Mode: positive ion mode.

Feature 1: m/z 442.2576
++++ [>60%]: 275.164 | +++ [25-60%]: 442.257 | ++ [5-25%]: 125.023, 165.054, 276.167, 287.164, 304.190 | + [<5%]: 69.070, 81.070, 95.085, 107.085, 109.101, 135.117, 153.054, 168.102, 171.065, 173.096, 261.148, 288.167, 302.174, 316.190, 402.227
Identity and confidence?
Ion formula probably C26H36NO5+. (p = 0.84). Elutes at 6.5 min.
Peak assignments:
- m/z 125.023 C6H5O3+
- m/z 165.054 C9H9O3+
- m/z 168.102 C9H14NO2+
- m/z 275.164 C17H23O3+
- m/z 287.164 C18H23O3+
- m/z 302.174 C18H24NO3+
- m/z 304.190 C18H26NO3+
- m/z 442.257 precursor

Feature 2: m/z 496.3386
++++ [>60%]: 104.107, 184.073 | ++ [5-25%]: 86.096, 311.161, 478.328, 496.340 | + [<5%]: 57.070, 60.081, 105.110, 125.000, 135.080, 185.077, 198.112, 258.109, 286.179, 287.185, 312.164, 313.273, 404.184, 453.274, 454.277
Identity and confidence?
lysophosphatidylcholine; LPC 16:0; C24H50NO7P; [M+H]+. Elutes at 6.5 min.
Peak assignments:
- m/z 60.081 C3H10N+
- m/z 86.096 C5H12N+
- m/z 104.107 C5H14NO+
- m/z 125.000 C2H6O4P+
- m/z 184.073 C5H15NO4P+
- m/z 311.161 C13H28O6P+
- m/z 478.328 C24H49NO6P+ loss of H2O
- m/z 496.340 precursor

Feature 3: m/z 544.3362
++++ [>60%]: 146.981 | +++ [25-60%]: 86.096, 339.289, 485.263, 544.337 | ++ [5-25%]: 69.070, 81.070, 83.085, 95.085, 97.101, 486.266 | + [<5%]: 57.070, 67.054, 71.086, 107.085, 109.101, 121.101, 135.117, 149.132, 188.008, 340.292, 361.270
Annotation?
[M+Na]+ of LPC 18:1, C26H52NO7P. (p = 0.90). Elutes at 6.5 min.
Peak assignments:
- m/z 69.070 C5H9+
- m/z 81.070 C6H9+
- m/z 83.085 C6H11+
- m/z 86.096 C5H12N+
- m/z 95.085 C7H11+
- m/z 97.101 C7H13+
- m/z 121.101 C9H13+
- m/z 146.981 C2H5NaO4P+
- m/z 339.289 C21H39O3+
- m/z 485.263 C23H43NaO7P+ loss of C3H9N
- m/z 544.337 precursor

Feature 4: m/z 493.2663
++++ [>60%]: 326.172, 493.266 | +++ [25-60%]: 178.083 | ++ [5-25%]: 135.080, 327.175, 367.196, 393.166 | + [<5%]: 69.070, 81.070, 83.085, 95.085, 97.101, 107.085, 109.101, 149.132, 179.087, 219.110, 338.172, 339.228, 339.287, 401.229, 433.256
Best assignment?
Unknown. Elutes at 6.5 min.

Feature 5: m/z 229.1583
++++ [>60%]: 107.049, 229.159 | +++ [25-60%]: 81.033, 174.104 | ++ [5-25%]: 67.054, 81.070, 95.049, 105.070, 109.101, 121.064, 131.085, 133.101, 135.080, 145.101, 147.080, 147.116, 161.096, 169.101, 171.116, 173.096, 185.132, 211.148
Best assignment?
Composition C16H21O+; not identified further. (p = 1.00). Elutes at 6.5 min.
Peak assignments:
- m/z 67.054 C5H7+
- m/z 81.033 C5H5O+
- m/z 81.070 C6H9+
- m/z 95.049 C6H7O+
- m/z 105.070 C8H9+
- m/z 107.049 C7H7O+
- m/z 109.101 C8H13+
- m/z 121.064 C8H9O+
- m/z 131.085 C10H11+ loss of C6H10O
- m/z 135.080 C9H11O+ loss of C7H10
- m/z 145.101 C11H13+ loss of C5H8O
- m/z 147.080 C10H11O+ loss of C6H10
- m/z 147.116 C11H15+ loss of C5H6O
- m/z 161.096 C11H13O+ loss of C5H8
- m/z 169.101 C13H13+ loss of C3H8O
- m/z 171.116 C13H15+ loss of C3H6O
- m/z 173.096 C12H13O+ loss of C4H8
- m/z 174.104 C12H14O+•
- m/z 185.132 C14H17+ loss of C2H4O
- m/z 211.148 C16H19+ loss of H2O
- m/z 229.159 precursor

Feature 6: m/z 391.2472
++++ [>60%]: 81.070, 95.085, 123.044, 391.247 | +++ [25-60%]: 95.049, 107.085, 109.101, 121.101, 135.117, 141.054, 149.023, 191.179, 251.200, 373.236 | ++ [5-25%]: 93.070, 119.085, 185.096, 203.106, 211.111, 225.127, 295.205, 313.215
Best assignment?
Composition C23H35O5+; not identified further. Likely class: Prenol lipids. (p = 1.00). Elutes at 6.5 min.
Peak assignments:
- m/z 81.070 C6H9+
- m/z 93.070 C7H9+
- m/z 95.049 C6H7O+
- m/z 95.085 C7H11+
- m/z 107.085 C8H11+
- m/z 109.101 C8H13+
- m/z 119.085 C9H11+
- m/z 121.101 C9H13+
- m/z 123.044 C7H7O2+
- m/z 135.117 C10H15+
- m/z 141.054 C7H9O3+
- m/z 149.023 C8H5O3+
- m/z 185.096 C13H13O+
- m/z 191.179 C14H23+
- m/z 203.106 C13H15O2+
- m/z 211.111 C15H15O+
- m/z 251.200 C16H27O2+
- m/z 295.205 C21H27O+ loss of C2H8O4
- m/z 313.215 C21H29O2+ loss of C2H6O3
- m/z 373.236 C23H33O4+ loss of H2O
- m/z 391.247 precursor

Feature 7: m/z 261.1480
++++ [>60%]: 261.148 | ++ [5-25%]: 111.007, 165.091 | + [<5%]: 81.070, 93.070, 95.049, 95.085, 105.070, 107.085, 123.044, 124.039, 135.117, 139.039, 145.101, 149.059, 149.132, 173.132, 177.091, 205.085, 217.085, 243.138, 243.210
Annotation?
Composition C16H21O3+; not identified further. (p = 1.00). Elutes at 6.6 min.
Peak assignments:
- m/z 81.070 C6H9+
- m/z 93.070 C7H9+
- m/z 95.049 C6H7O+
- m/z 95.085 C7H11+
- m/z 105.070 C8H9+
- m/z 107.085 C8H11+
- m/z 111.007 C5H3O3+
- m/z 123.044 C7H7O2+
- m/z 135.117 C10H15+
- m/z 139.039 C7H7O3+
- m/z 145.101 C11H13+
- m/z 149.059 C9H9O2+
- m/z 149.132 C11H17+
- m/z 165.091 C10H13O2+ loss of C6H8O
- m/z 173.132 C13H17+ loss of C3H4O3
- m/z 177.091 C11H13O2+ loss of C5H8O
- m/z 205.085 C12H13O3+ loss of C4H8
- m/z 217.085 C13H13O3+ loss of C3H8
- m/z 243.138 C16H19O2+ loss of H2O
- m/z 261.148 precursor

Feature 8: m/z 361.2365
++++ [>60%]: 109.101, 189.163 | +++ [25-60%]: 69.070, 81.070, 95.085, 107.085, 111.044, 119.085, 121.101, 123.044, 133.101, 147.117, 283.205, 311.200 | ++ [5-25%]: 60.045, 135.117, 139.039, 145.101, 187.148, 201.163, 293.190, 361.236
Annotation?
Composition C22H33O4+; not identified further. (p = 1.00). Elutes at 6.6 min.
Peak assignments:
- m/z 69.070 C5H9+
- m/z 81.070 C6H9+
- m/z 95.085 C7H11+
- m/z 107.085 C8H11+
- m/z 109.101 C8H13+
- m/z 111.044 C6H7O2+
- m/z 119.085 C9H11+
- m/z 121.101 C9H13+
- m/z 123.044 C7H7O2+
- m/z 135.117 C10H15+
- m/z 139.039 C7H7O3+
- m/z 145.101 C11H13+
- m/z 147.117 C11H15+
- m/z 187.148 C14H19+
- m/z 189.163 C14H21+
- m/z 201.163 C15H21+
- m/z 283.205 C20H27O+ loss of C2H6O3
- m/z 293.190 C21H25O+ loss of CH8O3
- m/z 311.200 C21H27O2+ loss of CH6O2
- m/z 361.236 precursor

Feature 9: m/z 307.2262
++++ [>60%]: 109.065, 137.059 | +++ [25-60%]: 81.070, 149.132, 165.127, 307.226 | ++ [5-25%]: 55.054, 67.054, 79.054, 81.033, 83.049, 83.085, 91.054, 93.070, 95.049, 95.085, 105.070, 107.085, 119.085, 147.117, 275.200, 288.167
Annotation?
Composition C19H31O3+; not identified further. (p = 1.00). Elutes at 6.6 min.
Peak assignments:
- m/z 55.054 C4H7+
- m/z 67.054 C5H7+
- m/z 79.054 C6H7+
- m/z 81.033 C5H5O+
- m/z 81.070 C6H9+
- m/z 83.049 C5H7O+
- m/z 83.085 C6H11+
- m/z 91.054 C7H7+
- m/z 93.070 C7H9+
- m/z 95.049 C6H7O+
- m/z 95.085 C7H11+
- m/z 105.070 C8H9+
- m/z 107.085 C8H11+
- m/z 109.065 C7H9O+
- m/z 119.085 C9H11+
- m/z 137.059 C8H9O2+
- m/z 147.117 C11H15+
- m/z 149.132 C11H17+
- m/z 165.127 C11H17O+
- m/z 275.200 C18H27O2+ loss of CH4O
- m/z 307.226 precursor

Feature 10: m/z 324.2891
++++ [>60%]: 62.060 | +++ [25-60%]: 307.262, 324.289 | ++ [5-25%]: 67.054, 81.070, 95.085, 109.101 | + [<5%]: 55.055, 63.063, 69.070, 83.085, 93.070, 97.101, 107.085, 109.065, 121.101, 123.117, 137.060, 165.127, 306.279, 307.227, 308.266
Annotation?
Composition C20H38NO2+; not identified further. Likely class: Organonitrogen compounds. (p = 1.00). Elutes at 6.6 min.
Peak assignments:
- m/z 62.060 C2H8NO+
- m/z 67.054 C5H7+
- m/z 69.070 C5H9+
- m/z 81.070 C6H9+
- m/z 95.085 C7H11+
- m/z 109.101 C8H13+
- m/z 307.262 C20H35O2+ loss of NH3
- m/z 324.289 precursor

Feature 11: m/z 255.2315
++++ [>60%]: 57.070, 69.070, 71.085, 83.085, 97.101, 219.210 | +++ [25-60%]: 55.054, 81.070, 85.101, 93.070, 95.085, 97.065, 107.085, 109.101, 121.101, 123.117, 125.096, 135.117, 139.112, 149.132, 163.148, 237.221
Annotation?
Composition C16H31O2+; not identified further. Likely class: Fatty Acyls. (p = 1.00). Elutes at 6.6 min.
Peak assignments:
- m/z 55.054 C4H7+
- m/z 57.070 C4H9+
- m/z 69.070 C5H9+
- m/z 71.085 C5H11+
- m/z 81.070 C6H9+
- m/z 83.085 C6H11+
- m/z 85.101 C6H13+
- m/z 93.070 C7H9+
- m/z 95.085 C7H11+
- m/z 97.065 C6H9O+
- m/z 97.101 C7H13+
- m/z 107.085 C8H11+
- m/z 109.101 C8H13+
- m/z 121.101 C9H13+
- m/z 123.117 C9H15+
- m/z 125.096 C8H13O+
- m/z 135.117 C10H15+
- m/z 139.112 C9H15O+
- m/z 219.210 C16H27+ loss of 2 H2O
- m/z 237.221 C16H29O+ loss of H2O

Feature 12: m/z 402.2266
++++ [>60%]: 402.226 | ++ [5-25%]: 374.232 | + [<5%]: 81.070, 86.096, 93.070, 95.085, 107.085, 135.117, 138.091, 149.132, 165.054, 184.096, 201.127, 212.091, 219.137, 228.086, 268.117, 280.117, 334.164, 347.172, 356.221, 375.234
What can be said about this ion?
Composition C23H32NO5+; not identified further. (p = 1.00). Elutes at 6.6 min.
Peak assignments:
- m/z 81.070 C6H9+
- m/z 86.096 C5H12N+
- m/z 93.070 C7H9+
- m/z 95.085 C7H11+
- m/z 107.085 C8H11+
- m/z 135.117 C10H15+
- m/z 138.091 C8H12NO+
- m/z 149.132 C11H17+
- m/z 165.054 C9H9O3+
- m/z 184.096 C9H14NO3+
- m/z 201.127 C14H17O+
- m/z 212.091 C10H14NO4+
- m/z 219.137 C14H19O2+
- m/z 228.086 C10H14NO5+
- m/z 268.117 C13H18NO5+
- m/z 280.117 C14H18NO5+
- m/z 334.164 C18H24NO5+ loss of C5H8
- m/z 347.172 C19H25NO5+•
- m/z 356.221 C22H30NO3+ loss of CH2O2
- m/z 374.232 C22H32NO4+ loss of CO
- m/z 402.226 precursor

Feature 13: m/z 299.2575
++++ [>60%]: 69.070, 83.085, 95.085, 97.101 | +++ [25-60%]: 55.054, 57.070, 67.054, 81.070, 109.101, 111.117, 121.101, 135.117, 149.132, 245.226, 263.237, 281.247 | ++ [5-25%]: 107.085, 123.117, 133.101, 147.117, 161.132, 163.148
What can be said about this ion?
Composition C18H35O3+; not identified further. (p = 1.00). Elutes at 6.6 min.
Peak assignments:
- m/z 55.054 C4H7+
- m/z 57.070 C4H9+
- m/z 67.054 C5H7+
- m/z 69.070 C5H9+
- m/z 81.070 C6H9+
- m/z 83.085 C6H11+
- m/z 95.085 C7H11+
- m/z 97.101 C7H13+
- m/z 107.085 C8H11+
- m/z 109.101 C8H13+
- m/z 111.117 C8H15+
- m/z 121.101 C9H13+
- m/z 123.117 C9H15+
- m/z 135.117 C10H15+
- m/z 147.117 C11H15+
- m/z 149.132 C11H17+
- m/z 161.132 C12H17+
- m/z 163.148 C12H19+
- m/z 245.226 C18H29+ loss of 3 H2O
- m/z 263.237 C18H31O+ loss of 2 H2O
- m/z 281.247 C18H33O2+ loss of H2O

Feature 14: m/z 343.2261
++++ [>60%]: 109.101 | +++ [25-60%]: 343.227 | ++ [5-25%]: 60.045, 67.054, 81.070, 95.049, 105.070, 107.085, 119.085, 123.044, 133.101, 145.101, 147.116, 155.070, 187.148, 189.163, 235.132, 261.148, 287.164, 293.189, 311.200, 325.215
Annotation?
Composition C22H31O3+; not identified further. (p = 1.00). Elutes at 6.6 min.
Peak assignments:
- m/z 67.054 C5H7+
- m/z 81.070 C6H9+
- m/z 95.049 C6H7O+
- m/z 105.070 C8H9+
- m/z 107.085 C8H11+
- m/z 109.101 C8H13+
- m/z 119.085 C9H11+
- m/z 123.044 C7H7O2+
- m/z 145.101 C11H13+
- m/z 147.116 C11H15+
- m/z 155.070 C8H11O3+
- m/z 187.148 C14H19+
- m/z 189.163 C14H21+
- m/z 235.132 C14H19O3+
- m/z 261.148 C16H21O3+ loss of C6H10
- m/z 287.164 C18H23O3+ loss of C4H8
- m/z 293.189 C21H25O+ loss of CH6O2
- m/z 311.200 C21H27O2+ loss of CH4O
- m/z 325.215 C22H29O2+ loss of H2O
- m/z 343.227 precursor

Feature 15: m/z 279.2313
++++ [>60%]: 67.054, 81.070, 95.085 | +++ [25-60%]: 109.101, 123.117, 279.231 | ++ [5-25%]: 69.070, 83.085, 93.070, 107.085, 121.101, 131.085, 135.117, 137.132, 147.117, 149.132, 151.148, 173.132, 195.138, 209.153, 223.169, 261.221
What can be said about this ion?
Composition C18H31O2+; not identified further. (p = 1.00). Elutes at 6.7 min.
Peak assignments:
- m/z 67.054 C5H7+
- m/z 69.070 C5H9+
- m/z 81.070 C6H9+
- m/z 83.085 C6H11+
- m/z 93.070 C7H9+
- m/z 95.085 C7H11+
- m/z 107.085 C8H11+
- m/z 109.101 C8H13+
- m/z 121.101 C9H13+
- m/z 123.117 C9H15+
- m/z 131.085 C10H11+
- m/z 135.117 C10H15+
- m/z 137.132 C10H17+
- m/z 147.117 C11H15+
- m/z 149.132 C11H17+
- m/z 151.148 C11H19+
- m/z 195.138 C12H19O2+ loss of C6H12
- m/z 209.153 C13H21O2+ loss of C5H10
- m/z 223.169 C14H23O2+ loss of C4H8
- m/z 261.221 C18H29O+ loss of H2O
- m/z 279.231 precursor

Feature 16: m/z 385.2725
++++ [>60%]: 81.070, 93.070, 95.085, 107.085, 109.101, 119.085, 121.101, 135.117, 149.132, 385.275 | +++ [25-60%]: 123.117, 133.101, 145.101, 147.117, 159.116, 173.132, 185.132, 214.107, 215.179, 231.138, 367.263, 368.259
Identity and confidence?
Composition C25H37O3+; not identified further. (p = 1.00). Elutes at 6.7 min.
Peak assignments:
- m/z 81.070 C6H9+
- m/z 93.070 C7H9+
- m/z 95.085 C7H11+
- m/z 107.085 C8H11+
- m/z 109.101 C8H13+
- m/z 119.085 C9H11+
- m/z 121.101 C9H13+
- m/z 123.117 C9H15+
- m/z 135.117 C10H15+
- m/z 145.101 C11H13+
- m/z 147.117 C11H15+
- m/z 149.132 C11H17+
- m/z 159.116 C12H15+
- m/z 173.132 C13H17+
- m/z 185.132 C14H17+
- m/z 215.179 C16H23+
- m/z 231.138 C15H19O2+
- m/z 367.263 C25H35O2+ loss of H2O
- m/z 385.275 precursor

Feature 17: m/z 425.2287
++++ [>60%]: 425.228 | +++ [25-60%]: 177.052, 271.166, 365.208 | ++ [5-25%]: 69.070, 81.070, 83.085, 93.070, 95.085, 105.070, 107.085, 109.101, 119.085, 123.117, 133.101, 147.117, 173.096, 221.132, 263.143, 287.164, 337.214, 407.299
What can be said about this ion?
Likely formula C24H34O5 ([M+Na]+, ion C24H34NaO5+). (p = 0.95). Elutes at 6.7 min.
Peak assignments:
- m/z 69.070 C5H9+
- m/z 81.070 C6H9+
- m/z 83.085 C6H11+
- m/z 93.070 C7H9+
- m/z 95.085 C7H11+
- m/z 105.070 C8H9+
- m/z 107.085 C8H11+
- m/z 109.101 C8H13+
- m/z 119.085 C9H11+
- m/z 123.117 C9H15+
- m/z 147.117 C11H15+
- m/z 173.096 C12H13O+
- m/z 177.052 C8H10NaO3+
- m/z 221.132 C17H17+
- m/z 271.166 C16H24NaO2+
- m/z 287.164 C18H23O3+
- m/z 337.214 C21H30NaO2+ loss of C3H4O3
- m/z 365.208 C22H30NaO3+ loss of C2H4O2
- m/z 425.228 precursor

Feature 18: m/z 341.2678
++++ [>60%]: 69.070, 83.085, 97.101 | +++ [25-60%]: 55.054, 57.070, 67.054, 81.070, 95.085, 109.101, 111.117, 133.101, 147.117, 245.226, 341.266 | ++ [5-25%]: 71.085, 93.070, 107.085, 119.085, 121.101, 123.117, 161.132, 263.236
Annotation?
Composition C20H37O4+; not identified further. Likely class: Fatty Acyls. (p = 1.00). Elutes at 6.7 min.
Peak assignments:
- m/z 55.054 C4H7+
- m/z 57.070 C4H9+
- m/z 67.054 C5H7+
- m/z 69.070 C5H9+
- m/z 71.085 C5H11+
- m/z 81.070 C6H9+
- m/z 83.085 C6H11+
- m/z 93.070 C7H9+
- m/z 95.085 C7H11+
- m/z 97.101 C7H13+
- m/z 107.085 C8H11+
- m/z 109.101 C8H13+
- m/z 111.117 C8H15+
- m/z 119.085 C9H11+
- m/z 121.101 C9H13+
- m/z 123.117 C9H15+
- m/z 147.117 C11H15+
- m/z 161.132 C12H17+
- m/z 245.226 C18H29+ loss of C2H8O4
- m/z 263.236 C18H31O+ loss of C2H6O3
- m/z 341.266 precursor

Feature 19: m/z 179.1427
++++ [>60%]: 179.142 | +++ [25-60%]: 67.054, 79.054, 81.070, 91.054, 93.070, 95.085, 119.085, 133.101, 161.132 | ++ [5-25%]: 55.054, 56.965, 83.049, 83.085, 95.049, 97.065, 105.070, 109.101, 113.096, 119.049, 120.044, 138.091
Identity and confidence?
Composition C12H19O+; not identified further. (p = 1.00). Elutes at 6.7 min.
Peak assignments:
- m/z 55.054 C4H7+
- m/z 67.054 C5H7+
- m/z 79.054 C6H7+
- m/z 81.070 C6H9+ loss of C6H10O
- m/z 83.049 C5H7O+ loss of C7H12
- m/z 83.085 C6H11+ loss of C6H8O
- m/z 91.054 C7H7+ loss of C5H12O
- m/z 93.070 C7H9+ loss of C5H10O
- m/z 95.049 C6H7O+ loss of C6H12
- m/z 95.085 C7H11+ loss of C5H8O
- m/z 97.065 C6H9O+ loss of C6H10
- m/z 105.070 C8H9+ loss of C4H10O
- m/z 109.101 C8H13+ loss of C4H6O
- m/z 113.096 C7H13O+ loss of C5H6
- m/z 119.085 C9H11+ loss of C3H8O
- m/z 161.132 C12H17+ loss of H2O
- m/z 179.142 precursor

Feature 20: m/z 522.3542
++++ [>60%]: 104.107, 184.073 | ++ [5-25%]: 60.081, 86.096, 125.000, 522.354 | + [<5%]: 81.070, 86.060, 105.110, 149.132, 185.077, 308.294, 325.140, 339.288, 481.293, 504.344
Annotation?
lysophosphatidylcholine; LPC 18:1; C26H52NO7P; [M+H]+. Elutes at 6.7 min.
Peak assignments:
- m/z 60.081 C3H10N+
- m/z 86.096 C5H12N+
- m/z 104.107 C5H14NO+
- m/z 125.000 C2H6O4P+
- m/z 184.073 C5H15NO4P+
- m/z 504.344 C26H51NO6P+ loss of H2O
- m/z 522.354 precursor

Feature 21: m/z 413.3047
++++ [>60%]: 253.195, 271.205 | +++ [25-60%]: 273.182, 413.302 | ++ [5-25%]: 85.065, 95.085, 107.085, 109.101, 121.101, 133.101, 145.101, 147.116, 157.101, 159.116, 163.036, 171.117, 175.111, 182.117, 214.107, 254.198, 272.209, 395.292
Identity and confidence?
Composition C27H41O3+; not identified further. Likely class: Steroids and steroid derivatives. (p = 0.99). Elutes at 6.7 min.
Peak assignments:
- m/z 85.065 C5H9O+
- m/z 95.085 C7H11+
- m/z 107.085 C8H11+
- m/z 109.101 C8H13+
- m/z 121.101 C9H13+
- m/z 145.101 C11H13+
- m/z 147.116 C11H15+
- m/z 157.101 C12H13+
- m/z 159.116 C12H15+
- m/z 171.117 C13H15+
- m/z 175.111 C12H15O+
- m/z 253.195 C19H25+
- m/z 271.205 C19H27O+
- m/z 413.302 precursor

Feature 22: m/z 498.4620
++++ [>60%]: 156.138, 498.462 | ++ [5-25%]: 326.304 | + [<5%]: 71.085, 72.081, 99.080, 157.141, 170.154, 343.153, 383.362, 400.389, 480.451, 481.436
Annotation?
Likely formula C29H59N3O3 ([M+H]+, ion C29H60N3O3+). (p = 0.73). Elutes at 6.8 min.
Peak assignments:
- m/z 156.138 C9H18NO+
- m/z 170.154 C10H20NO+
- m/z 326.304 C20H40NO2+
- m/z 498.462 precursor

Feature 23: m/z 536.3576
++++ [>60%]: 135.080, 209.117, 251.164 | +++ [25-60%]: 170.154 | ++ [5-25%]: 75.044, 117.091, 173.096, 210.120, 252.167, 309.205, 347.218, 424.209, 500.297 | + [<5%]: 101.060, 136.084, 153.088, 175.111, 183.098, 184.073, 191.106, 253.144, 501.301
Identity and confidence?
Composition C30H50NO7+; not identified further. (p = 0.97). Elutes at 6.8 min.
Peak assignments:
- m/z 75.044 C3H7O2+
- m/z 117.091 C6H13O2+
- m/z 135.080 C9H11O+
- m/z 170.154 C10H20NO+
- m/z 173.096 C12H13O+
- m/z 191.106 C12H15O2+
- m/z 209.117 C12H17O3+
- m/z 251.164 C15H23O3+
- m/z 309.205 C18H29O4+

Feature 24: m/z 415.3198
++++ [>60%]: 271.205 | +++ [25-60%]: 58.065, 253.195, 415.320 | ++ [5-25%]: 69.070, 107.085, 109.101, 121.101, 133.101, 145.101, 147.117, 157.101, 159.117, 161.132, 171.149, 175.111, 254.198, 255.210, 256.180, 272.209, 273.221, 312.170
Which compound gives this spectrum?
Likely formula C27H42O3 ([M+H]+, ion C27H43O3+). (p = 0.94). Elutes at 6.8 min.
Possible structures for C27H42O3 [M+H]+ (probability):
- diosgenin, CC1CCC2(OC1)OC1CC3C4CC=C5CC(O)CCC5(C)C4CCC3(C)C1C2C: 0.33
- CC1CCC2(OC1)OC1CC3C4CC(O)C5CC=CCC5(C)C4CCC3(C)C1C2C: 0.07
- CC1CCC2(OC1)OC1CC3C4CC=C5CC(O)CCC5(C)C4CCC3C1(C)C2C: 0.05
- CC1CCC2(OC1)OC1CC3C4CC5OC56CCCCC6(C)C4CCC3(C)C1C2C: 0.03
- other: 0.52
Peak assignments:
- m/z 69.070 C5H9+
- m/z 107.085 C8H11+
- m/z 109.101 C8H13+
- m/z 121.101 C9H13+
- m/z 145.101 C11H13+
- m/z 147.117 C11H15+
- m/z 157.101 C12H13+
- m/z 159.117 C12H15+
- m/z 161.132 C12H17+
- m/z 175.111 C12H15O+
- m/z 253.195 C19H25+
- m/z 255.210 C19H27+
- m/z 271.205 C19H27O+
- m/z 273.221 C19H29O+
- m/z 415.320 precursor

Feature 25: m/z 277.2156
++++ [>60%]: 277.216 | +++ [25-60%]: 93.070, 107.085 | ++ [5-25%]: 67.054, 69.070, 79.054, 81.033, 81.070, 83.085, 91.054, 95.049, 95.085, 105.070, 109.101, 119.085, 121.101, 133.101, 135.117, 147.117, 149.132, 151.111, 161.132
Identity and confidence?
Composition C18H29O2+; not identified further. (p = 1.00). Elutes at 6.9 min.
Peak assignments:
- m/z 67.054 C5H7+
- m/z 69.070 C5H9+
- m/z 79.054 C6H7+
- m/z 81.033 C5H5O+
- m/z 81.070 C6H9+
- m/z 83.085 C6H11+
- m/z 91.054 C7H7+
- m/z 93.070 C7H9+
- m/z 95.049 C6H7O+
- m/z 95.085 C7H11+
- m/z 105.070 C8H9+
- m/z 107.085 C8H11+
- m/z 109.101 C8H13+
- m/z 119.085 C9H11+
- m/z 121.101 C9H13+
- m/z 135.117 C10H15+
- m/z 147.117 C11H15+
- m/z 149.132 C11H17+
- m/z 151.111 C10H15O+
- m/z 161.132 C12H17+
- m/z 277.216 precursor

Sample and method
Species: Alternaria
MS platform: Q Exactive
Method: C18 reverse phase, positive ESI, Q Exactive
Extract: ethyl acetate
Time: 3 weeks
Material: fungal culture extract
Study: Chemical and Genetic Fungal Diversity
